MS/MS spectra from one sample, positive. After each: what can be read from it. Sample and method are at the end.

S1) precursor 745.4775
TALL, above 40% of base peak | 148.998 / 619.470 / 745.480 [C41H71NaO8P+ (precursor)]
MEDIUM, 10-40% | 465.239 / 597.490 [C39H65O4+] / 598.489 / 599.499 / 620.473
SHORT, below 10% | 467.258 [C25H40O6P+] / 617.455
Call: Ion C41H71NaO8P+, likely [M+Na]+ of C41H71O8P; structure open. Confidence 0.95. RT = 8.0 min.
Candidates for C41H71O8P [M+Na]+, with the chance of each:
  CCC=CCC=CCC=CCCCCCCCC(=O)OC(COC(=O)CCCCCCCC=CCC=CCCCCC)COP(=O)(O)OCC (30%)
  not listed (70%)

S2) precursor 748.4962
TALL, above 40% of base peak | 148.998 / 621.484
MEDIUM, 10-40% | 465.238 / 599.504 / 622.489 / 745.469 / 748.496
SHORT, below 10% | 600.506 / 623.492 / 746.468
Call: Unknown. RT = 11.5 min

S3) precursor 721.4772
TALL, above 40% of base peak | 148.998 / 595.470 / 721.477 [C39H71NaO8P+ (precursor)]
MEDIUM, 10-40% | 465.237 [C23H39NaO6P+] / 573.488 / 574.490 / 596.473 / 599.503 [C37H68NaO4+]
SHORT, below 10% | 167.009 [C2H9NaO5P+] / 597.481
Call: Ion C39H71NaO8P+, likely [M+Na]+ of C39H71O8P; structure open. Class: Glycerophospholipids. Confidence 0.98. RT = 10.6 min.
Candidates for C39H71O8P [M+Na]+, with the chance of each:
  CCC=CCC=CCC=CCCCCCCCC(=O)OC(COC(=O)CCCCCCCCCCCCCCC)COP(=O)(O)OCC (30%)
  CCC=CCC=CCC=CCCCCCCCC(=O)OCC(COP(=O)(O)OCC)OC(=O)CCCCCCCCCCCCCCC (in silico) (6%)
  CCCCC=CCCCCCCCC(=O)OCC(COP(=O)(O)OCC)OC(=O)CCCCCCCCCC=CCC=CCCCCC (5%)
  not listed (59%)

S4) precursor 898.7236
TALL, above 40% of base peak | 184.074 [C5H15NO4P+]
MEDIUM, 10-40% | 898.727 [C52H101NO8P+ (precursor)]
SHORT, below 10% | 185.078 / 767.454
Call: [M+H]+ of PC 44:2, C52H100NO8P (rule-based lipid annotation). RT = 9.2 min

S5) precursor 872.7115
TALL, above 40% of base peak | 184.074 / 283.020
MEDIUM, 10-40% | 587.503 / 869.514 / 872.706 [C50H99NO8P+ (precursor)]
SHORT, below 10% | 185.076 / 588.506 / 692.657 [C44H86NO4+] / 710.671 / 870.520
Call: [M+H]+ of PC 42:1, C50H98NO8P (rule-based lipid annotation). RT = 9.3 min

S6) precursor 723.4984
TALL, above 40% of base peak | 597.487 / 598.489
MEDIUM, 10-40% | 335.258 [C21H35O3+]
SHORT, below 10% | 121.102 / 147.117 [C11H15+] / 183.043 / 261.225 / 263.238 [C18H31O+] / 595.476 [C39H63O4+] / 599.498
Call: Ion C41H72O8P+, likely [M+H]+ of C41H71O8P; structure open. Confidence 0.98. RT = 7.3 min.
Candidates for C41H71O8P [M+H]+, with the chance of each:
  CCC=CCC=CCC=CCCCCCCCC(=O)OC(COC(=O)CCCCCCCC=CCC=CCCCCC)COP(=O)(O)OCC (30%)
  not listed (70%)

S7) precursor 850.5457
TALL, above 40% of base peak | 283.019 [C8H12O9P+] / 573.489
MEDIUM, 10-40% | 574.493
SHORT, below 10% | 575.501 [C37H67O4+] / 595.474
Call: Level 3: PI 34:3 | C43H77O13P | [M+NH4]+. Only the total of carbons and double bonds is known. RT = 7.9 min

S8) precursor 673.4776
TALL, above 40% of base peak | 547.471 [C35H63O4+] / 573.487 / 575.502 [C37H67O4+ (H3PO4 lost)]
MEDIUM, 10-40% | 95.087 / 239.235 [C16H31O+] / 261.221 / 313.276 / 548.475 / 574.494 / 576.505
Call: Ion C37H70O8P+, likely [M+H]+ of C37H69O8P; structure open. Confidence 0.96. RT = 10.0 min.
Candidates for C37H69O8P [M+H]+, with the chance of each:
  CCCCCC=CCC=CCCCCCCCC(=O)OC(COC(=O)CCCCCCCCCCCCC)COP(=O)(O)OCC (44%)
  CCCC=CCC=CCCCCCCCC(=O)OC(COC(=O)CCCCCCCCCCCCCCC)COP(=O)(O)OCC (10%)
  CCCCC=CCC=CCCCCCCCC(=O)OC(COC(=O)CCCCCCCCCCCCCC)COP(=O)(O)OCC (4%)
  not listed (42%)

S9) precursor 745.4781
TALL, above 40% of base peak | 148.998 / 619.469 / 745.476 [C41H71NaO8P+ (precursor)]
MEDIUM, 10-40% | 465.241 / 597.485 / 598.494 / 620.473
SHORT, below 10% | 167.009 [C2H9NaO5P+] / 467.255 / 599.497
Call: Ion C41H71NaO8P+, likely [M+Na]+ of C41H71O8P; structure open. Confidence 0.95. RT = 8.5 min.
Candidates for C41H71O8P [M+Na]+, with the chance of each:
  CCC=CCC=CCC=CCCCCCCCC(=O)OC(COC(=O)CCCCCCCC=CCC=CCCCCC)COP(=O)(O)OCC (30%)
  not listed (70%)

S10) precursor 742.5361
TALL, above 40% of base peak | 148.998 / 599.503 [C39H67O4+] / 600.507 / 621.486 [C34H70O7P+]
MEDIUM, 10-40% | 183.043 [C5H12O5P+] / 467.255 / 573.488 / 597.487 / 601.513 / 619.470 [C34H68O7P+]
Call: Composition C41H77NO8P+; not identified further. Confidence 0.91. RT = 10.0 min

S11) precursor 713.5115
TALL, above 40% of base peak | 587.503 [C38H67O4+]
MEDIUM, 10-40% | 261.221 / 573.490 / 588.505 / 589.509
SHORT, below 10% | 135.118 / 183.040 [C5H12O5P+] / 317.250 [C21H33O2+] / 327.292 / 619.472 [C34H68O7P+ (C6H6O lost)]
Call: Ion C40H74O8P+, likely [M+H]+ of C40H73O8P; structure open. Confidence 0.97. RT = 13.1 min.
Candidates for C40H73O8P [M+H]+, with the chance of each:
  CCC=CCC=CCC=CCCCCCCCC(=O)OC(COC(=O)CCCCCCCCCCCCCCCC)COP(=O)(O)OCC (48%)
  CCC=CCC=CCC=CCCCCCCCC(=O)OCC(COP(=O)(O)OCC)OC(=O)CCCCCCCCCCCCCCCC (in silico) (3%)
  not listed (49%)

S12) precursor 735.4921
TALL, above 40% of base peak | 148.998 / 609.485 / 735.491 [C40H73NaO8P+ (precursor)]
MEDIUM, 10-40% | 587.503 / 610.489
SHORT, below 10% | 167.010 / 465.240 [C23H39NaO6P+] / 588.508 / 611.488
Call: Ion C40H73NaO8P+, likely [M+Na]+ of C40H73O8P; structure open. Confidence 0.98. RT = 13.1 min.
Candidates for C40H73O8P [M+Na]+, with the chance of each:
  CCC=CCC=CCC=CCCCCCCCC(=O)OC(COC(=O)CCCCCCCCCCCCCCCC)COP(=O)(O)OCC (44%)
  CCC=CCC=CCC=CCCCCCCCCCC(=O)OC(COC(=O)CCCCCCCCCCCCCC)COP(=O)(O)OCC (4%)
  CCC=CCC=CCC=CCCCCCCCC(=O)OCC(COP(=O)(O)OCC)OC(=O)CCCCCCCCCCCCCCCC (in silico) (3%)
  not listed (49%)

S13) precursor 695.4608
TALL, above 40% of base peak | 573.487
MEDIUM, 10-40% | 313.275 [C19H37O3+] / 574.491
SHORT, below 10% | 183.042 / 239.237 [C16H31O+] / 261.222 / 335.258 / 695.461 [C37H69NaO8P+ (precursor)]
Call: Ion C37H69NaO8P+, likely [M+Na]+ of C37H69O8P; structure open. Another ion of the same compound would help confirm this. Confidence 0.92. RT = 10.0 min

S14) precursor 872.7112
TALL, above 40% of base peak | 184.074 [C5H15NO4P+]
MEDIUM, 10-40% | 872.708 [C50H99NO8P+ (precursor)]
SHORT, below 10% | 185.077 / 283.021 / 869.402
Call: Lipid: PC 42:1 (C50H98NO8P, [M+H]+). Only the total of carbons and double bonds is known. RT = 10.4 min

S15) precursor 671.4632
TALL, above 40% of base peak | 573.486
MEDIUM, 10-40% | 239.238 [C16H31O+] / 261.222 / 313.277 / 574.487
SHORT, below 10% | 121.101 / 155.014 / 262.226 / 335.260 [C21H35O3+] / 575.495
Call: Ion C37H68O8P+, likely [M+H]+ of C37H67O8P; structure open. Class: Glycerophospholipids. Confidence 0.98. RT = 9.1 min

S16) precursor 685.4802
TALL, above 40% of base peak | 559.473 [C36H63O4+]
MEDIUM, 10-40% | 261.220 / 262.255 / 280.265 / 298.275 / 560.475 / 587.505 [C38H67O4+ (H3PO4 lost)] / 588.506 / 664.626
SHORT, below 10% | 561.480
Call: Ion C38H70O8P+, likely [M+H]+ of C38H69O8P; structure open. Class: Glycerophospholipids. Confidence 0.95. RT = 9.7 min.
Candidates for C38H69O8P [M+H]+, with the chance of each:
  CCC=CCC=CCC=CCCCCCCCC(=O)OC(COC(=O)CCCCCCCCCCCCCC)COP(=O)(O)OCC (52%)
  not listed (48%)

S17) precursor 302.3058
TALL, above 40% of base peak | 302.307 [C18H40NO2+ (precursor)]
MEDIUM, 10-40% | 284.295 [C18H38NO+ (H2O lost)]
SHORT, below 10% | 88.076 / 106.087 / 258.282 / 285.300
Call: Composition C18H40NO2+; not identified further. Confidence 1.00. RT = 6.4 min

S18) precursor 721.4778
TALL, above 40% of base peak | 148.998 / 595.470 / 599.503 [C37H68NaO4+] / 721.478 [C39H71NaO8P+ (precursor)]
MEDIUM, 10-40% | 465.237 [C23H39NaO6P+] / 573.488 / 574.491 / 596.473 / 597.484 [C37H66NaO4+] / 600.507
Call: Ion C39H71NaO8P+, likely [M+Na]+ of C39H71O8P; structure open. Confidence 0.97. RT = 10.1 min.
Candidates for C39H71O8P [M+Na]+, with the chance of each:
  CCC=CCC=CCC=CCCCCCCCC(=O)OC(COC(=O)CCCCCCCCCCCCCCC)COP(=O)(O)OCC (30%)
  CCC=CCC=CCC=CCCCCCCCC(=O)OCC(COP(=O)(O)OCC)OC(=O)CCCCCCCCCCCCCCC (in silico) (6%)
  CCCCC=CCCCCCCCC(=O)OCC(COP(=O)(O)OCC)OC(=O)CCCCCCCCCC=CCC=CCCCCC (5%)
  not listed (59%)

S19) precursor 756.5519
TALL, above 40% of base peak | 184.074 [C5H15NO4P+]
MEDIUM, 10-40% | 148.998 / 315.235 / 371.259 [C24H35O3+] / 575.509 / 611.502 / 627.497 / 633.483 [C35H70O7P+] / 756.553 [C42H79NO8P+ (precursor)]
SHORT, below 10% | 313.276
Call: Lipid: PC 34:3 (C42H78NO8P, [M+H]+). RT = 9.8 min

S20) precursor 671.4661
TALL, above 40% of base peak | 573.490 / 574.493
MEDIUM, 10-40% | 155.010 [C3H8O5P+] / 239.239 / 261.221 / 313.275 [C19H37O3+]
SHORT, below 10% | 109.102 [C8H13+] / 317.250 / 335.256 [C21H35O3+] / 575.492
Call: Ion C37H68O8P+, likely [M+H]+ of C37H67O8P; structure open. Class: Glycerophospholipids. Confidence 0.97. RT = 8.6 min

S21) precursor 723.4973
TALL, above 40% of base peak | 597.490 / 598.491
MEDIUM, 10-40% | 595.475 [C39H63O4+] / 599.498
SHORT, below 10% | 95.084 / 133.104 / 183.045 [C12H7O2+] / 261.222 / 263.236 [C18H31O+] / 335.259 [C21H35O3+]
Call: Ion C41H72O8P+, likely [M+H]+ of C41H71O8P; structure open. Confidence 0.96. RT = 6.9 min.
Candidates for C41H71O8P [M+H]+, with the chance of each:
  CCC=CCC=CCC=CCCCCCCCC(=O)OC(COC(=O)CCCCCCCC=CCC=CCCCCC)COP(=O)(O)OCC (30%)
  not listed (70%)

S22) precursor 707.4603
TALL, above 40% of base peak | 148.998 / 581.455 / 707.461 [C38H69NaO8P+ (precursor)]
MEDIUM, 10-40% | 559.469 / 560.474 / 582.459 / 585.486 [C36H66NaO4+] / 704.618
SHORT, below 10% | 465.240 [C23H39NaO6P+] / 705.622
Call: Ion C38H69NaO8P+, likely [M+Na]+ of C38H69O8P; structure open. Confidence 0.95. RT = 9.7 min.
Candidates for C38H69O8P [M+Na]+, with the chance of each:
  CCC=CCC=CCC=CCCCCCCCC(=O)OC(COC(=O)CCCCCCCCCCCCCC)COP(=O)(O)OCC (48%)
  CCC=CCC=CCC=CCCCCCCCC(=O)OCC(COP(=O)(O)OCC)OC(=O)CCCCCCCCCCCCCC (in silico) (3%)
  not listed (49%)

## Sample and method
Mass spectrometer: maXis
Study design: Untargeted LC-MS/MS metabolomics of a wide range of fruit, vegetable and other plant foods extracted with ethanol, as part of the Global FoodOmics project. Runs are single food items, with solvent blanks and standard mixes; no treatment comparison is intended.
This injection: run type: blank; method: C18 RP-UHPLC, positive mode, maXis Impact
Study: GFOP - Food - Plate20 fruit/veg
Repository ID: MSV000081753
